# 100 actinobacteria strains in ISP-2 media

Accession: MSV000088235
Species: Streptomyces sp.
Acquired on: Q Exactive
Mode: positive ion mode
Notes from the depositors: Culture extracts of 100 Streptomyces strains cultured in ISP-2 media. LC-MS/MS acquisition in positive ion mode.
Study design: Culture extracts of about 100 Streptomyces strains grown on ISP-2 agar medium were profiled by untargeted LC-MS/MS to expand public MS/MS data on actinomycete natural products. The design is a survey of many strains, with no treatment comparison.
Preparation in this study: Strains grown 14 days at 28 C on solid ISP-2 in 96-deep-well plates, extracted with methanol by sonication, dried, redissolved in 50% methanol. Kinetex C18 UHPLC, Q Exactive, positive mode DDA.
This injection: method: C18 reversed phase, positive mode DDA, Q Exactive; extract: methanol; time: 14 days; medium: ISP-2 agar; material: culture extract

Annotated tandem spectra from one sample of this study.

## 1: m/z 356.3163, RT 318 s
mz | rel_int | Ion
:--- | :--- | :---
109.1014 | 2.0 | C8H13+
124.1123 | 6.3 | C8H14N+
306.2797 | 2.9 | C20H36NO+ loss of CH6O2
320.2953 | 5.1 | C21H38NO+ loss of 2 H2O
324.2903 | 30.0 | C20H38NO2+ loss of CH4O
325.2938 | 3.7 | 
338.2697 | 3.4 | 
338.3059 | 28.3 | C21H40NO2+ loss of H2O
339.3094 | 3.5 | 
356.3166 | 100.0 | precursor
Call: C21H42NO3+; most likely C21H41NO3 as [M+H]+. No structure assigned. Confidence 0.92.

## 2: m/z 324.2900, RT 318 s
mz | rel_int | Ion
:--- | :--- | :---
109.1014 | 3.4 | C8H13+
124.1123 | 10.8 | C8H14N+
154.1231 | 2.9 | C9H16NO+ loss of C11H22O
168.1022 | 5.5 | C9H14NO2+ loss of C11H24
266.2483 | 26.0 | C17H32NO+ loss of C3H6O
284.2586 | 7.2 | C17H34NO2+ loss of C3H4
306.2433 | 10.7 | 
306.2796 | 32.7 | C20H36NO+ loss of H2O
307.2827 | 3.5 | 
324.2903 | 100.0 | precursor
Call: The ion is C20H38NO2+. Confidence 1.00.

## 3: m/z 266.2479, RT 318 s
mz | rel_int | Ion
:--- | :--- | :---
100.0758 | 3.2 | C5H10NO+ loss of C12H22
110.0966 | 1.5 | C7H12N+ loss of C10H20O
124.1123 | 15.5 | C8H14N+ loss of C9H18O
137.0963 | 1.6 | C9H13O+ loss of C8H19N
248.2377 | 18.7 | C17H30N+ loss of H2O
249.2216 | 36.0 | C17H29O+ loss of NH3
250.2250 | 3.1 | 
266.2482 | 100.0 | precursor
Call: The ion is C17H32NO+. Confidence 0.99.

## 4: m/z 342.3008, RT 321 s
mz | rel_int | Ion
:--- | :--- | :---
124.1123 | 4.5 | C8H14N+
306.2796 | 10.0 | C20H36NO+ loss of 2 H2O
324.2903 | 62.1 | C20H38NO2+ loss of H2O
325.2936 | 7.9 | 
342.3008 | 100.0 | precursor
Call: C20H40NO3+; most likely C20H39NO3 as [M+H]+. No structure assigned. Confidence 0.94.

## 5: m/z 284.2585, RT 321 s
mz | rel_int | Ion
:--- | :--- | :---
124.1122 | 5.2 | C8H14N+ loss of C9H20O2
248.2376 | 11.9 | C17H30N+ loss of 2 H2O
249.2216 | 15.1 | C17H29O+ loss of H2O + NH3
266.2481 | 100.0 | C17H32NO+ loss of H2O
267.2515 | 10.5 | 
284.2586 | 91.7 | precursor
Call: The ion is C17H34NO2+. Confidence 1.00.

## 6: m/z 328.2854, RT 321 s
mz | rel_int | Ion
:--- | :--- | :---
114.0916 | 11.8 | C6H12NO+
130.0865 | 30.6 | C6H12NO2+ loss of C13H26O
140.1072 | 6.3 | C8H14NO+ loss of C11H24O2
292.2640 | 16.4 | C19H34NO+ loss of 2 H2O
296.2588 | 11.7 | C18H34NO2+ loss of CH4O
309.2989 | 19.3 | 
310.2381 | 16.9 | 
310.2746 | 69.9 | C19H36NO2+ loss of H2O
311.2780 | 9.8 | 
328.2853 | 100.0 | precursor
Call: C19H38NO3+; most likely C19H37NO3 as [M+H]+. No structure assigned. Confidence 0.71.

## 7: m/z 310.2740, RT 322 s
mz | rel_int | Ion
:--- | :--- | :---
110.0966 | 7.8 | C7H12N+
122.0966 | 8.6 | C8H12N+ loss of C11H24O2
124.1122 | 2.5 | C8H14N+ loss of C11H22O2
138.0915 | 1.5 | C8H12NO+ loss of C11H24O
140.1071 | 3.6 | C8H14NO+ loss of C11H22O
154.1229 | 14.3 | C9H16NO+ loss of C10H20O
278.2484 | 2.5 | C18H32NO+ loss of CH4O
280.2640 | 10.4 | C18H34NO+ loss of CH2O
292.2639 | 5.7 | C19H34NO+ loss of H2O
310.2744 | 100.0 | precursor
Call: The ion is C19H36NO2+. Confidence 1.00.

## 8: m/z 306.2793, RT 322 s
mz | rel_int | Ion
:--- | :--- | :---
124.1123 | 2.8 | C8H14N+ loss of C12H22O
209.1516 | 2.8 | 
248.2376 | 4.4 | C17H30N+ loss of C3H6O
249.2216 | 14.3 | C17H29O+ loss of C3H7N
265.1049 | 2.5 | 
265.1780 | 2.6 | 
266.2483 | 60.1 | C17H32NO+ loss of C3H4
288.2687 | 4.8 | C20H34N+ loss of H2O
306.2796 | 100.0 | precursor
Call: The ion is C20H36NO+. Confidence 1.00.

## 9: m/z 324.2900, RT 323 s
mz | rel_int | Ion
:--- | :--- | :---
109.1014 | 3.7 | C8H13+
124.1123 | 6.3 | C8H14N+
135.1170 | 2.9 | C10H15+ loss of C10H23NO2
154.1229 | 2.1 | C9H16NO+ loss of C11H22O
191.1798 | 1.5 | C14H23+ loss of C6H15NO2
266.2483 | 6.5 | C17H32NO+ loss of C3H6O
284.2589 | 1.6 | C17H34NO2+ loss of C3H4
306.2796 | 10.5 | C20H36NO+ loss of H2O
307.2830 | 1.4 | 
324.2903 | 100.0 | precursor
Call: The ion is C20H38NO2+. Confidence 1.00.

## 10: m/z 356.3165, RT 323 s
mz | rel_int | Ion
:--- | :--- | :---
109.1014 | 2.1 | C8H13+
124.1123 | 7.0 | C8H14N+
306.2795 | 1.9 | C20H36NO+ loss of CH6O2
320.2952 | 7.2 | C21H38NO+ loss of 2 H2O
324.2901 | 16.1 | C20H38NO2+ loss of CH4O
325.2935 | 2.0 | 
338.2699 | 3.6 | 
338.3059 | 32.0 | C21H40NO2+ loss of H2O
339.3091 | 3.7 | 
356.3165 | 100.0 | precursor
Call: C21H42NO3+; most likely C21H41NO3 as [M+H]+. No structure assigned. Confidence 0.94.

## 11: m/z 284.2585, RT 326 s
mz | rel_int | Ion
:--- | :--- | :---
124.1122 | 5.5 | C8H14N+ loss of C9H20O2
248.2376 | 11.6 | C17H30N+ loss of 2 H2O
249.2216 | 15.9 | C17H29O+ loss of H2O + NH3
266.2481 | 100.0 | C17H32NO+ loss of H2O
267.2515 | 12.5 | 
284.2587 | 87.6 | precursor
Call: The ion is C17H34NO2+. Confidence 1.00.

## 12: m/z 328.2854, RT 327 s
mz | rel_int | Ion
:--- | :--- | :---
114.0915 | 16.1 | C6H12NO+
130.0865 | 23.6 | C6H12NO2+ loss of C13H26O
140.1072 | 10.2 | C8H14NO+ loss of C11H24O2
263.2372 | 8.6 | C18H31O+ loss of CH7NO2
292.2641 | 13.6 | C19H34NO+ loss of 2 H2O
296.2590 | 6.5 | C18H34NO2+ loss of CH4O
309.2986 | 16.8 | 
310.2747 | 68.5 | C19H36NO2+ loss of H2O
311.2780 | 8.0 | 
328.2852 | 100.0 | precursor
Call: C19H38NO3+; most likely C19H37NO3 as [M+H]+. No structure assigned. Confidence 0.72.

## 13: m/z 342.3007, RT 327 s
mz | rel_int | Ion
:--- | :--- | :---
124.1122 | 4.6 | C8H14N+
306.2796 | 10.2 | C20H36NO+ loss of 2 H2O
324.2902 | 65.4 | C20H38NO2+ loss of H2O
325.2935 | 8.6 | 
342.3008 | 100.0 | precursor
Call: C20H40NO3+; most likely C20H39NO3 as [M+H]+. No structure assigned. Confidence 0.94.

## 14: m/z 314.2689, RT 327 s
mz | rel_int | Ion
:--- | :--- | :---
114.0915 | 4.8 | C6H12NO+
126.0915 | 4.5 | C7H12NO+ loss of C11H24O2
140.1072 | 10.3 | C8H14NO+ loss of C10H22O2
278.2481 | 10.0 | C18H32NO+ loss of 2 H2O
296.2589 | 100.0 | C18H34NO2+ loss of H2O
297.2624 | 9.5 | 
314.2694 | 43.4 | precursor
Call: C18H36NO3+; most likely C18H35NO3 as [M+H]+. No structure assigned. Confidence 0.87.

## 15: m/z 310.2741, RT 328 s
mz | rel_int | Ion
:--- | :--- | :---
110.0967 | 5.8 | C7H12N+
122.0602 | 2.6 | C7H8NO+ loss of C12H28O
122.0967 | 6.4 | C8H12N+ loss of C11H24O2
140.1072 | 19.1 | C8H14NO+ loss of C11H22O
154.1229 | 7.4 | C9H16NO+ loss of C10H20O
273.2412 | 2.8 | 
280.2639 | 7.1 | C18H34NO+ loss of CH2O
291.2516 | 2.4 | 
292.2646 | 6.8 | C19H34NO+ loss of H2O
310.2746 | 100.0 | precursor
Call: The ion is C19H36NO2+. Confidence 1.00.

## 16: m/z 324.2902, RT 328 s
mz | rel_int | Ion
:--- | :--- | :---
109.1014 | 2.8 | C8H13+
124.1123 | 5.8 | C8H14N+
135.1170 | 1.7 | C10H15+ loss of C10H23NO2
154.1229 | 2.6 | C9H16NO+ loss of C11H22O
266.2484 | 2.5 | C17H32NO+ loss of C3H6O
288.2328 | 3.0 | 
305.2675 | 1.7 | 
306.2436 | 1.9 | 
306.2799 | 10.7 | C20H36NO+ loss of H2O
324.2903 | 100.0 | precursor
Call: The ion is C20H38NO2+. Confidence 1.00.

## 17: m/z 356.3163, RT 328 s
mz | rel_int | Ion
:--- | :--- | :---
124.1123 | 7.6 | C8H14N+
320.2589 | 2.4 | 
320.2954 | 8.0 | C21H38NO+ loss of 2 H2O
324.2906 | 2.8 | C20H38NO2+ loss of CH4O
338.2703 | 3.7 | 
338.3059 | 39.9 | C21H40NO2+ loss of H2O
339.3094 | 4.0 | 
356.3166 | 100.0 | precursor
Call: The ion is C21H42NO3+. Confidence 1.00.

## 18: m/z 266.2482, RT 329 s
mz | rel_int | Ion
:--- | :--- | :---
100.0759 | 3.4 | C5H10NO+ loss of C12H22
110.0966 | 1.8 | C7H12N+ loss of C10H20O
124.1123 | 18.3 | C8H14N+ loss of C9H18O
137.0963 | 1.8 | C9H13O+ loss of C8H19N
248.2377 | 19.4 | C17H30N+ loss of H2O
249.2217 | 38.5 | C17H29O+ loss of NH3
250.2250 | 3.9 | 
266.2483 | 100.0 | precursor
Call: The ion is C17H32NO+. Confidence 0.99.

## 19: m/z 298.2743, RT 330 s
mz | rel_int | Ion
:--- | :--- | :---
124.1123 | 2.3 | C8H14N+ loss of C10H22O2
125.0963 | 10.7 | C8H13O+ loss of C10H23NO
262.2534 | 5.6 | C18H32N+ loss of 2 H2O
263.2374 | 6.3 | C18H31O+ loss of H2O + NH3
266.2483 | 5.3 | C17H32NO+ loss of CH4O
279.2516 | 2.4 | 
280.2641 | 45.6 | C18H34NO+ loss of H2O
281.2674 | 3.6 | 
298.2746 | 100.0 | precursor
Call: The ion is C18H36NO2+. Confidence 1.00.

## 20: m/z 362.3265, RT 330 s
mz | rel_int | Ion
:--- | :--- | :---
100.0758 | 29.6 | C5H10NO+
118.0864 | 21.2 | C5H12NO2+
126.0916 | 18.7 | C7H12NO+
135.1170 | 19.2 | C10H15+
261.2580 | 32.7 | C19H33+ loss of CH11NO4
279.2687 | 26.0 | C19H35O+ loss of CH9NO3
308.2951 | 45.6 | C20H38NO+ loss of 3 H2O
326.3059 | 89.6 | C20H40NO2+ loss of 2 H2O
344.3165 | 92.9 | C20H42NO3+ loss of H2O
362.3270 | 100.0 | precursor
Call: C20H44NO4+; most likely C20H43NO4 as [M+H]+. No structure assigned. Confidence 0.99.

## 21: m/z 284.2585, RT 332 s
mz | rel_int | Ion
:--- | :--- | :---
124.1122 | 5.3 | C8H14N+ loss of C9H20O2
248.2376 | 12.6 | C17H30N+ loss of 2 H2O
249.2215 | 16.4 | C17H29O+ loss of H2O + NH3
266.2481 | 100.0 | C17H32NO+ loss of H2O
267.2515 | 10.4 | 
284.2586 | 88.7 | precursor
Call: C17H34NO2+; most likely C17H33NO2 as [M+H]+. No structure assigned. Confidence 0.91.
Possible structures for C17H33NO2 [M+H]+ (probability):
  Streptoaminal-8n, CCCCCCCCC1CC(O)CC2(CCCCN2)O1 (0.11)
  none of these (0.89)

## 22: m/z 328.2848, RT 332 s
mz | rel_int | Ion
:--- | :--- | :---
100.0758 | 2.1 | C5H10NO+
114.0916 | 29.1 | C6H12NO+
130.0865 | 11.0 | C6H12NO2+ loss of C13H26O
140.1072 | 13.8 | C8H14NO+ loss of C11H24O2
263.2372 | 1.4 | C18H31O+ loss of CH7NO2
292.2639 | 7.3 | C19H34NO+ loss of 2 H2O
296.2591 | 1.7 | C18H34NO2+ loss of CH4O
310.2746 | 29.3 | C19H36NO2+ loss of H2O
311.2780 | 3.9 | 
328.2852 | 100.0 | precursor
Call: C19H38NO3+; most likely C19H37NO3 as [M+H]+. No structure assigned. Confidence 0.73.

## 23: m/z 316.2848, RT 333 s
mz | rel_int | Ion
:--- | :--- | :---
124.1123 | 4.6 | C8H14N+ loss of C10H24O3
125.0963 | 22.5 | C8H13O+ loss of C10H25NO2
262.2536 | 9.1 | C18H32N+ loss of 3 H2O
263.2375 | 15.3 | C18H31O+ loss of 2 H2O + NH3
276.2326 | 4.7 | 
280.2640 | 54.3 | C18H34NO+ loss of 2 H2O
281.2675 | 6.5 | 
298.2747 | 100.0 | C18H36NO2+ loss of H2O
299.2779 | 11.3 | 
Call: C18H38NO3+; most likely C18H37NO3 as [M+H]+. No structure assigned. Confidence 0.92.

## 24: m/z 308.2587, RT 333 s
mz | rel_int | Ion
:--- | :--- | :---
120.0809 | 5.7 | C8H10N+ loss of C11H24O2
122.0602 | 16.4 | C7H8NO+ loss of C12H26O
272.2376 | 100.0 | C19H30N+ loss of 2 H2O
273.2410 | 13.0 | 
290.2482 | 57.2 | C19H32NO+ loss of H2O
291.2516 | 7.9 | 
308.2588 | 67.9 | precursor
Call: The ion is C19H34NO2+. Confidence 1.00.

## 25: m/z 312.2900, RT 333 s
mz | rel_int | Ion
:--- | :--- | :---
276.2690 | 4.8 | C19H34N+ loss of 2 H2O
277.2531 | 6.2 | C19H33O+ loss of H2O + NH3
280.2640 | 12.1 | C18H34NO+ loss of CH4O
294.2448 | 3.7 | 
294.2797 | 60.6 | C19H36NO+ loss of H2O
295.2831 | 6.9 | 
312.2902 | 100.0 | precursor
Call: The ion is C19H38NO2+. Confidence 1.00.

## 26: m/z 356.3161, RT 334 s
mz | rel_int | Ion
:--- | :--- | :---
109.1014 | 4.5 | C8H13+
124.1123 | 12.1 | C8H14N+
306.2796 | 6.5 | C20H36NO+ loss of CH6O2
320.2953 | 4.4 | C21H38NO+ loss of 2 H2O
324.2903 | 38.0 | C20H38NO2+ loss of CH4O
325.2938 | 3.9 | 
338.2722 | 4.0 | 
338.3060 | 23.5 | C21H40NO2+ loss of H2O
339.3093 | 2.9 | 
356.3166 | 100.0 | precursor
Call: C21H42NO3+; most likely C21H41NO3 as [M+H]+. No structure assigned. Confidence 0.90.

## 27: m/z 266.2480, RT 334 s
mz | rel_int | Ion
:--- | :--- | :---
100.0758 | 3.6 | C5H10NO+ loss of C12H22
110.0966 | 1.9 | C7H12N+ loss of C10H20O
121.1014 | 1.7 | C9H13+ loss of C8H19NO
123.0806 | 2.3 | C8H11O+ loss of C9H21N
124.1123 | 18.5 | C8H14N+ loss of C9H18O
160.9874 | 2.6 | 
248.2377 | 19.9 | C17H30N+ loss of H2O
249.2217 | 37.7 | C17H29O+ loss of NH3
250.2251 | 3.0 | 
266.2483 | 100.0 | precursor
Call: The ion is C17H32NO+. Confidence 0.99.

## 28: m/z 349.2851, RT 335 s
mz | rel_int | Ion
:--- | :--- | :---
108.0810 | 1.3 | C7H10N+
113.0597 | 0.8 | C6H9O2+
115.0753 | 0.6 | C6H11O2+
124.1124 | 3.2 | C8H14N+
149.1076 | 14.1 | C9H13N2+
152.0708 | 4.0 | C8H10NO2+ loss of C13H27N
308.2592 | 0.7 | C19H34NO2+ loss of C2H3N
331.2749 | 2.3 | C21H35N2O+ loss of H2O
332.2591 | 0.6 | C21H34NO2+ loss of NH3
349.2855 | 100.0 | precursor
Call: The ion is C21H37N2O2+. Confidence 0.99.

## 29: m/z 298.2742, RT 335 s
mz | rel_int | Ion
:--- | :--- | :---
124.1123 | 4.8 | C8H14N+ loss of C10H22O2
248.2377 | 4.1 | C17H30N+ loss of CH6O2
249.2216 | 6.1 | C17H29O+ loss of CH7NO
262.2533 | 6.9 | C18H32N+ loss of 2 H2O
263.2374 | 8.6 | C18H31O+ loss of H2O + NH3
266.2483 | 38.4 | C17H32NO+ loss of CH4O
267.2516 | 3.1 | 
280.2640 | 62.7 | C18H34NO+ loss of H2O
281.2674 | 5.2 | 
298.2745 | 100.0 | precursor
Call: The ion is C18H36NO2+. Confidence 0.98.

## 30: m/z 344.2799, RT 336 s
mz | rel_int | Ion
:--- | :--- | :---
112.0758 | 9.8 | C6H10NO+
113.0836 | 8.4 | 
130.0864 | 45.5 | C6H12NO2+
308.2588 | 26.3 | C19H34NO2+ loss of 2 H2O
325.2935 | 4.8 | 
326.2694 | 100.0 | C19H36NO3+ loss of H2O
327.2728 | 11.8 | 
344.2800 | 90.1 | precursor
Call: The ion is C19H38NO4+. Confidence 1.00.

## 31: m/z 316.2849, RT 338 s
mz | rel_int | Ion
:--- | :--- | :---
118.0864 | 7.9 | C5H12NO2+ loss of C13H26O
124.1124 | 5.5 | C8H14N+ loss of C10H24O3
125.0963 | 22.2 | C8H13O+ loss of C10H25NO2
262.2534 | 10.6 | C18H32N+ loss of 3 H2O
263.2375 | 14.0 | C18H31O+ loss of 2 H2O + NH3
276.2327 | 10.3 | 
280.2640 | 59.0 | C18H34NO+ loss of 2 H2O
281.2673 | 6.9 | 
298.2747 | 100.0 | C18H36NO2+ loss of H2O
299.2780 | 12.6 | 
Call: C18H38NO3+; most likely C18H37NO3 as [M+H]+. No structure assigned. Confidence 0.93.

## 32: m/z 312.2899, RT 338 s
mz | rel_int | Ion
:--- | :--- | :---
276.2691 | 1.8 | C19H34N+ loss of 2 H2O
277.2531 | 1.7 | C19H33O+ loss of H2O + NH3
294.2796 | 33.4 | C19H36NO+ loss of H2O
295.2830 | 3.3 | 
312.2901 | 100.0 | precursor
Call: C19H38NO2+; most likely C19H37NO2 as [M+H]+. No structure assigned. Confidence 0.82.

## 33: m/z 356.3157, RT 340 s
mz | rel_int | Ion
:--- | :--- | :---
124.1124 | 8.3 | C8H14N+
306.2798 | 5.3 | C20H36NO+ loss of CH6O2
314.2482 | 6.2 | 
320.2592 | 5.5 | 
320.2960 | 7.3 | C21H38NO+ loss of 2 H2O
324.2901 | 29.3 | C20H38NO2+ loss of CH4O
338.2702 | 18.4 | 
338.3059 | 41.7 | C21H40NO2+ loss of H2O
339.3094 | 8.0 | 
356.3165 | 100.0 | precursor
Call: C21H42NO3+; most likely C21H41NO3 as [M+H]+. No structure assigned. Confidence 0.90.

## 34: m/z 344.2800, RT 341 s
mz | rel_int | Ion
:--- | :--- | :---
112.0759 | 10.4 | C6H10NO+
113.0837 | 9.1 | 
130.0865 | 48.4 | C6H12NO2+
158.0815 | 4.1 | C7H12NO3+ loss of C12H26O
290.2483 | 4.1 | C19H32NO+ loss of 3 H2O
308.2589 | 27.3 | C19H34NO2+ loss of 2 H2O
325.2937 | 6.7 | 
326.2695 | 100.0 | C19H36NO3+ loss of H2O
327.2729 | 12.8 | 
344.2802 | 92.0 | precursor
Call: The ion is C19H38NO4+. Confidence 1.00.

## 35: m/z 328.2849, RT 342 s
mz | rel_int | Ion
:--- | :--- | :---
123.0806 | 17.0 | C8H11O+
128.1072 | 21.9 | C7H14NO+
140.1072 | 77.1 | C8H14NO+ loss of C11H24O2
249.2217 | 90.3 | C17H29O+ loss of C2H9NO2
267.2323 | 18.1 | C17H31O2+ loss of C2H7NO
278.2484 | 19.3 | C18H32NO+ loss of CH6O2
292.2639 | 19.9 | C19H34NO+ loss of 2 H2O
296.2589 | 99.7 | C18H34NO2+ loss of CH4O
310.2745 | 87.4 | C19H36NO2+ loss of H2O
328.2852 | 100.0 | precursor
Call: C19H38NO3+; most likely C19H37NO3 as [M+H]+. No structure assigned. Confidence 0.84.

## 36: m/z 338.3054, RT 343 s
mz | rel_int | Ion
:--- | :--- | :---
109.1015 | 3.5 | C8H13+
123.1170 | 3.2 | C9H15+
124.1124 | 5.9 | C8H14N+
168.1022 | 8.1 | C9H14NO2+ loss of C12H26
263.2374 | 4.3 | C18H31O+ loss of C3H9NO
280.2640 | 53.6 | C18H34NO+ loss of C3H6O
298.2746 | 11.3 | C18H36NO2+ loss of C3H4
320.2592 | 10.7 | 
320.2951 | 11.7 | C21H38NO+ loss of H2O
338.3059 | 100.0 | precursor
Call: The ion is C21H40NO2+. Confidence 0.99.

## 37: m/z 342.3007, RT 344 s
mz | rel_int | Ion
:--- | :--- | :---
124.1123 | 4.0 | C8H14N+
130.0865 | 15.5 | C6H12NO2+
154.1229 | 6.9 | C9H16NO+ loss of C11H24O2
306.2795 | 17.1 | C20H36NO+ loss of 2 H2O
310.2744 | 8.3 | C19H36NO2+ loss of CH4O
324.2902 | 100.0 | C20H38NO2+ loss of H2O
325.2936 | 12.9 | 
342.3009 | 93.1 | precursor
Call: C20H40NO3+; most likely C20H39NO3 as [M+H]+. No structure assigned. Confidence 0.92.

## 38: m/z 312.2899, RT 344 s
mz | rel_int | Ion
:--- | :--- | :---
124.1123 | 2.9 | C8H14N+ loss of C11H24O2
276.2692 | 7.5 | C19H34N+ loss of 2 H2O
277.2532 | 7.5 | C19H33O+ loss of H2O + NH3
293.2674 | 4.1 | 
294.2798 | 50.0 | C19H36NO+ loss of H2O
295.2831 | 5.7 | 
312.2902 | 100.0 | precursor
Call: C19H38NO2+; most likely C19H37NO2 as [M+H]+. No structure assigned. Confidence 0.79.
